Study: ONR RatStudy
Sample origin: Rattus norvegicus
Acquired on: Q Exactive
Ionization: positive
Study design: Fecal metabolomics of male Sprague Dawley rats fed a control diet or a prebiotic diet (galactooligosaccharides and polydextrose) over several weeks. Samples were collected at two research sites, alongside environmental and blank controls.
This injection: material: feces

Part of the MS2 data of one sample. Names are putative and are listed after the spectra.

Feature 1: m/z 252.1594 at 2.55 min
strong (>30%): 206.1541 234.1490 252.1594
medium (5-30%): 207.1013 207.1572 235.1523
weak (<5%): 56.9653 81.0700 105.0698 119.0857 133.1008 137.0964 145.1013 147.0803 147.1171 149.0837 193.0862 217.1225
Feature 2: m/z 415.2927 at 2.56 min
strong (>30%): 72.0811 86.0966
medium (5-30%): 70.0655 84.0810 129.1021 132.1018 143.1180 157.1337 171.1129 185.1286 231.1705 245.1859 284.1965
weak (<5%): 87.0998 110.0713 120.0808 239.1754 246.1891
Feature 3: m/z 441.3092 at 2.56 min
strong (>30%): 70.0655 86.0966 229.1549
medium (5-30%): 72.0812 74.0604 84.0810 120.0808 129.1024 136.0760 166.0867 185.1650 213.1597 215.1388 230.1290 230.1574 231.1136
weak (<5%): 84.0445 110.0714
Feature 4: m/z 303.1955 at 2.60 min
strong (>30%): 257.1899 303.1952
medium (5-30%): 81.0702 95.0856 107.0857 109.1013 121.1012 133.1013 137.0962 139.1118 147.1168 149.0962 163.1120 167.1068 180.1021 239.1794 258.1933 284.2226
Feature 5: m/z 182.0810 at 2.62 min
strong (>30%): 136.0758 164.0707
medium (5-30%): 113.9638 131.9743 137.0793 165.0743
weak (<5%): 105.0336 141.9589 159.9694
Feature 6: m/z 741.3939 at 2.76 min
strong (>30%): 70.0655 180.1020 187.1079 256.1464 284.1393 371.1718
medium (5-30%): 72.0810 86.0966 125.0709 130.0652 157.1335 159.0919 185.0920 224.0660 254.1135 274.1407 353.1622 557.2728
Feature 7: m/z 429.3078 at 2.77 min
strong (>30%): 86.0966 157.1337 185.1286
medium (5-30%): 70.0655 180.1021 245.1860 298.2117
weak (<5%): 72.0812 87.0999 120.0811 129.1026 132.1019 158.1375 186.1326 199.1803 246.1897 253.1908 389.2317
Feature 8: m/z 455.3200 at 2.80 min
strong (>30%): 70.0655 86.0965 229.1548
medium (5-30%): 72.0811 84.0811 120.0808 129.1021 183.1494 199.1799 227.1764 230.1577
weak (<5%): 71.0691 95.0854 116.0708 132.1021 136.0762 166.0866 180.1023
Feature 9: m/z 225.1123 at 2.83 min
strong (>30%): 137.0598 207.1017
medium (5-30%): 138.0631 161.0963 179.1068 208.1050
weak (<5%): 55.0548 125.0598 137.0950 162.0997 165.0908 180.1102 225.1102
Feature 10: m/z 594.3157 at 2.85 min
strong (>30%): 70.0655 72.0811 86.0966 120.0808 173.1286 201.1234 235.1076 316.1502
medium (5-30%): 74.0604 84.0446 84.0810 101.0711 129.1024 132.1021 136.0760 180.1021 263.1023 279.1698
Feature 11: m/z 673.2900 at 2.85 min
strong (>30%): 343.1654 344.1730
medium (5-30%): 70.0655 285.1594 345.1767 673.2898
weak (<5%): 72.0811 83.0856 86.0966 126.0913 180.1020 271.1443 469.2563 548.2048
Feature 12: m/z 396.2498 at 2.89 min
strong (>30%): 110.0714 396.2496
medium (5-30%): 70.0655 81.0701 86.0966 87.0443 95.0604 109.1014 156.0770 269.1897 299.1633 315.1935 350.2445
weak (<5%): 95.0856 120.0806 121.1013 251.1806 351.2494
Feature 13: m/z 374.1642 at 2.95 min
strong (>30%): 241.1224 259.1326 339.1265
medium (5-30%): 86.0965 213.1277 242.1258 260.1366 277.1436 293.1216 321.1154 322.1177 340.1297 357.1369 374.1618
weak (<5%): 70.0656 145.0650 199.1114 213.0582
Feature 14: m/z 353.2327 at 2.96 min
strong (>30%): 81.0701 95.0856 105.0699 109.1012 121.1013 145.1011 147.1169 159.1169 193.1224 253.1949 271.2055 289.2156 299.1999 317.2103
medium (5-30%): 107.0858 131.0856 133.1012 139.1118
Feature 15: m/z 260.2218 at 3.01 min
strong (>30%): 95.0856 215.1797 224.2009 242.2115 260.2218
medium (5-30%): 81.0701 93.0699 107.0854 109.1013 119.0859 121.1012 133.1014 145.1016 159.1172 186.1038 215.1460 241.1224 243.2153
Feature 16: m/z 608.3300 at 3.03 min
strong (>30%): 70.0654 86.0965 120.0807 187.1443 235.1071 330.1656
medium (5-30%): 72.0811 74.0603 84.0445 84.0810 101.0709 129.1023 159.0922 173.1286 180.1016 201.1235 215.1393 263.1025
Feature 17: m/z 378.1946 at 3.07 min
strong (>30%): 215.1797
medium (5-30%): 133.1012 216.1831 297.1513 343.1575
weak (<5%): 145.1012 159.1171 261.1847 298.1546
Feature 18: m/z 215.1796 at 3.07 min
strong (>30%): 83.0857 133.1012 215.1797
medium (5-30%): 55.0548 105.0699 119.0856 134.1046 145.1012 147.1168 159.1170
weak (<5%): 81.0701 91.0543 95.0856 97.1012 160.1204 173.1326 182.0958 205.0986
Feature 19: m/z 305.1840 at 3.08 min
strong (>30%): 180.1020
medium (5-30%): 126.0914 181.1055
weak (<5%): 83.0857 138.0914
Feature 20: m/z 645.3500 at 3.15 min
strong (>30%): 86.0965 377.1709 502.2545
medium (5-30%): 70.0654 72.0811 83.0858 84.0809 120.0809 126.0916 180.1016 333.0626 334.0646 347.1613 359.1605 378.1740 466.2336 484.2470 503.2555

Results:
1 (252.1594): C14H22NO3+; most likely C14H21NO3 as [M+H]+. No structure assigned.
Structure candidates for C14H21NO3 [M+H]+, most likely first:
CC(C)CC(NCCc1ccc(O)cc1)C(=O)O, p=0.10
8-(5-hydroxy-6-methyl-2-pyridinyl)octanoic acid, Cc1nc(CCCCCCCC(=O)O)ccc1O, p=0.06
2-[(2-hydroxy-2-phenylethyl)amino]-4-methylpentanoic acid, CC(C)CC(NCC(O)c1ccccc1)C(=O)O, p=0.05
none of these, p=0.79
Annotated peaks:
252.1594: C14H22NO3+ precursor
234.1490: C14H20NO2+ (loss of H2O)
217.1225: C14H17O2+ (loss of H2O + NH3)
207.1013: C12H15O3+ (loss of C2H7N)
206.1541: C13H20NO+ (loss of CH2O2)
193.0862: C11H13O3+ (loss of C3H9N)
147.1171: C11H15+
147.0803: C10H11O+
137.0964: C9H13O+
119.0857: C9H11+
105.0698: C8H9+
81.0700: C6H9+
2 (415.2927): C20H39N4O5+; most likely C20H38N4O5 as [M+H]+. No structure assigned. Likely class: Polypeptides.
Annotated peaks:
284.1965: C14H26N3O3+
245.1859: C12H25N2O3+
239.1754: C13H23N2O2+
231.1705: C11H23N2O3+
185.1286: C9H17N2O2+
171.1129: C8H15N2O2+
157.1337: C8H17N2O+
143.1180: C7H15N2O+
132.1018: C6H14NO2+
129.1021: C6H13N2O+
120.0808: C8H10N+
86.0966: C5H12N+
84.0810: C5H10N+
72.0811: C4H10N+
70.0655: C4H8N+
3 (441.3092): C22H41N4O5+; most likely C22H40N4O5 as [M+H]+. No structure assigned. Likely class: Polypeptides.
Annotated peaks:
231.1136: C13H15N2O2+
230.1290: C13H16N3O+
229.1549: C11H21N2O3+
215.1388: C10H19N2O3+
213.1597: C11H21N2O2+
185.1650: C10H21N2O+
166.0867: C9H12NO2+
136.0760: C8H10NO+
129.1024: C6H13N2O+
120.0808: C8H10N+
110.0714: C5H8N3+
86.0966: C5H12N+
84.0810: C5H10N+
84.0445: C4H6NO+
74.0604: C3H8NO+
72.0812: C4H10N+
70.0655: C4H8N+
4 (303.1955): The ion is best explained as C19H27O3+.
Annotated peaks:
303.1952: C19H27O3+ precursor
257.1899: C18H25O+ (loss of CH2O2)
239.1794: C18H23+ (loss of CH2O2 + H2O)
167.1068: C10H15O2+
163.1120: C11H15O+
149.0962: C10H13O+
147.1168: C11H15+
139.1118: C9H15O+
137.0962: C9H13O+
133.1013: C10H13+
121.1012: C9H13+
109.1013: C8H13+
107.0857: C8H11+
95.0856: C7H11+
81.0702: C6H9+
5 (182.0810): C9H12NO3+; most likely C9H11NO3 as [M+H]+. No structure assigned.
Annotated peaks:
164.0707: C9H10NO2+ (loss of H2O)
136.0758: C8H10NO+ (loss of CH2O2)
6 (741.3939): C36H53N8O9+; most likely C36H52N8O9 as [M+H]+. No structure assigned. Likely class: Polypeptides.
Annotated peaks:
353.1622: C19H21N4O3+
284.1393: C16H18N3O2+
256.1464: C17H20O2+•
224.0660: C9H10N3O4+
187.1079: C8H15N2O3+
185.0920: C8H13N2O3+
180.1020: C10H14NO2+
159.0919: C10H11N2+
157.1335: C8H17N2O+
130.0652: C9H8N+
125.0709: C6H9N2O+
86.0966: C5H12N+
72.0810: C4H10N+
70.0655: C4H8N+
7 (429.3078): C21H41N4O5+; most likely C21H40N4O5 as [M+H]+. No structure assigned. Likely class: Polypeptides.
Annotated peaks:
298.2117: C15H28N3O3+
245.1860: C12H25N2O3+
185.1286: C9H17N2O2+
180.1021: C10H14NO2+
157.1337: C8H17N2O+
132.1019: C6H14NO2+
86.0966: C5H12N+
70.0655: C4H8N+
8 (455.3200): The ion is C23H43N4O5+. Likely class: Polypeptides.
Annotated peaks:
229.1548: C11H21N2O3+
227.1764: C12H23N2O2+
199.1799: C11H23N2O+
183.1494: C10H19N2O+
129.1021: C6H13N2O+
120.0808: C8H10N+
86.0965: C5H12N+
84.0811: C5H10N+
72.0811: C4H10N+
70.0655: C4H8N+
9 (225.1123): C12H17O4+; most likely C12H16O4 as [M+H]+. No structure assigned.
Annotated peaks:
225.1102: C12H17O4+ precursor
207.1017: C12H15O3+ (loss of H2O)
179.1068: C11H15O2+ (loss of CH2O2)
161.0963: C11H13O+ (loss of CH2O2 + H2O)
137.0598: C8H9O2+ (loss of C4H8O2)
10 (594.3157): C28H44N5O9+; most likely C28H43N5O9 as [M+H]+. No structure assigned.
Annotated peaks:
316.1502: C13H22N3O6+
279.1698: C15H23N2O3+
263.1023: C13H15N2O4+
235.1076: C12H15N2O3+
201.1234: C9H17N2O3+
180.1021: C10H14NO2+
173.1286: C8H17N2O2+
136.0760: C8H10NO+
132.1021: C6H14NO2+
129.1024: C6H13N2O+
120.0808: C8H10N+
101.0711: C4H9N2O+
86.0966: C5H12N+
84.0810: C5H10N+
84.0446: C4H6NO+
74.0604: C3H8NO+
72.0811: C4H10N+
70.0655: C4H8N+
11 (673.2900): Not annotated.
12 (396.2498): C20H34N3O5+; most likely C20H33N3O5 as [M+H]+. No structure assigned. Likely class: Carboxylic acids and derivatives.
Structure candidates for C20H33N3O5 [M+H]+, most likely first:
O=C(O)CCCCCCCCCCCCC(=O)NC(Cc1cnc[nH]1)C(=O)O (in silico), p=0.15
CCCCCCCCCCOC(=O)CCC(=O)NC(Cc1cnc[nH]1)C(=O)O (in silico), p=0.03
none of these, p=0.82
Annotated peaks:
396.2496: C20H34N3O5+ precursor
350.2445: C19H32N3O3+ (loss of CH2O2)
315.1935: C15H27N2O5+ (loss of C5H7N)
299.1633: C19H23O3+ (loss of CH11N3O2)
269.1897: C19H25O+
251.1806: C19H23+
156.0770: C6H10N3O2+
121.1013: C9H13+
120.0806: C8H10N+
110.0714: C5H8N3+
109.1014: C8H13+
95.0856: C7H11+
95.0604: C5H7N2+
87.0443: C4H7O2+
86.0966: C5H12N+
81.0701: C6H9+
70.0655: C4H8N+
13 (374.1642): C17H28NO6S+; most likely C17H24O6S as [M+NH4]+. No structure assigned.
Annotated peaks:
374.1618: C17H28NO6S+ precursor
357.1369: C17H25O6S+ (loss of NH3)
339.1265: C17H23O5S+ (loss of H2O + NH3)
321.1154: C17H21O4S+ (loss of 2 H2O + NH3)
293.1216: C16H21O3S+ (loss of CH7NO3)
277.1436: C16H21O4+ (loss of CH7NO2S)
259.1326: C16H19O3+
241.1224: C16H17O2+
213.1277: C15H17O+
199.1114: C14H15O+
145.0650: C10H9O+
14 (353.2327): The ion is C20H33O5+.
Annotated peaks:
317.2103: C20H29O3+ (loss of 2 H2O)
299.1999: C20H27O2+ (loss of 3 H2O)
289.2156: C19H29O2+ (loss of CH2O2 + H2O)
271.2055: C19H27O+ (loss of CH6O4)
253.1949: C19H25+
193.1224: C12H17O2+
159.1169: C12H15+
147.1169: C11H15+
145.1011: C11H13+
139.1118: C9H15O+
133.1012: C10H13+
131.0856: C10H11+
121.1013: C9H13+
109.1012: C8H13+
107.0858: C8H11+
105.0699: C8H9+
95.0856: C7H11+
81.0701: C6H9+
15 (260.2218): C14H30NO3+; most likely C14H29NO3 as [M+H]+. No structure assigned.
Annotated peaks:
260.2218: C14H30NO3+ precursor
242.2115: C14H28NO2+ (loss of H2O)
224.2009: C14H26NO+ (loss of 2 H2O)
133.1014: C10H13+
121.1012: C9H13+
119.0859: C9H11+
109.1013: C8H13+
107.0854: C8H11+
95.0856: C7H11+
93.0699: C7H9+
81.0701: C6H9+
16 (608.3300): C29H46N5O9+; most likely C29H45N5O9 as [M+H]+. No structure assigned.
Annotated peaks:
330.1656: C14H24N3O6+
263.1025: C13H15N2O4+
235.1071: C12H15N2O3+
215.1393: C10H19N2O3+
201.1235: C9H17N2O3+
187.1443: C9H19N2O2+
180.1016: C10H14NO2+
173.1286: C8H17N2O2+
159.0922: C10H11N2+
129.1023: C6H13N2O+
120.0807: C8H10N+
101.0709: C4H9N2O+
86.0965: C5H12N+
84.0810: C5H10N+
84.0445: C4H6NO+
74.0603: C3H8NO+
72.0811: C4H10N+
70.0654: C4H8N+
17 (378.1946): Unassigned.
18 (215.1796): The ion is C16H23+.
Annotated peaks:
215.1797: C16H23+ precursor
173.1326: C13H17+ (loss of C3H6)
159.1170: C12H15+ (loss of C4H8)
147.1168: C11H15+ (loss of C5H8)
145.1012: C11H13+ (loss of C5H10)
133.1012: C10H13+ (loss of C6H10)
119.0856: C9H11+ (loss of C7H12)
105.0699: C8H9+
83.0857: C6H11+
81.0701: C6H9+
55.0548: C4H7+
19 (305.1840): Unassigned.
20 (645.3500): The ion is C33H49N4O9+. Another ion of the same compound would help confirm this.
Annotated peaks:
502.2545: C26H36N3O7+
466.2336: C26H32N3O5+
377.1709: C19H25N2O6+
359.1605: C19H23N2O5+
347.1613: C18H23N2O5+
180.1016: C10H14NO2+
126.0916: C7H12NO+
120.0809: C8H10N+
86.0965: C5H12N+
84.0809: C5H10N+
83.0858: C6H11+
72.0811: C4H10N+
70.0654: C4H8N+
